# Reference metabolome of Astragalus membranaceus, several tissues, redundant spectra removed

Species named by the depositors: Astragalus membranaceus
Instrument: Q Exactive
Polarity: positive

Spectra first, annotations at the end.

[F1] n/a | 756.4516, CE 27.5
peakList = [(81.071,27,"C6H9+"),(95.086,35,"C7H11+"),(107.086,31,"C8H11+"),(109.102,64,"C8H13+"),(119.086,26,"C9H11+"),(121.101,23,"C9H13+"),(419.331,54),(437.342,100,"C30H45O2+"),(455.350,21),(685.397,20,"C39H57O10+ loss of H9NO3")]
[F2] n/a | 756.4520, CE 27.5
peakList = [(95.086,28,"C7H11+"),(107.086,24,"C8H11+"),(109.102,61,"C8H13+"),(119.086,23,"C9H11+"),(121.102,19,"C9H13+"),(133.101,18,"C10H13+"),(171.117,17,"C13H15+"),(419.331,46),(437.341,100,"C30H45O2+"),(455.352,26,"C30H47O3+")]
[F3] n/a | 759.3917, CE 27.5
peakList = [(243.048,4,"C8H12NaO7+"),(289.053,5,"C9H14NaO9+"),(493.328,6,"C30H46NaO4+"),(511.340,4,"C30H48NaO5+"),(655.381,15,"C36H56NaO9+"),(673.392,9,"C36H58NaO10+ loss of C3H2O3"),(697.393,24,"C38H58NaO10+ loss of CH2O3"),(715.402,30,"C38H60NaO11+ loss of CO2"),(741.383,7,"C39H58NaO12+ loss of H2O"),(759.392,100,"precursor")]

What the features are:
F1 (756.4516): C39H66NO13+; most likely C39H62O13 as [M+NH4]+. No structure assigned. Estimated probability 0.98.
F2 (756.4520): C39H66NO13+; most likely C39H62O13 as [M+NH4]+. No structure assigned.
F3 (759.3917): C39H60NaO13+; most likely C39H60O13 as [M+Na]+. No structure assigned.
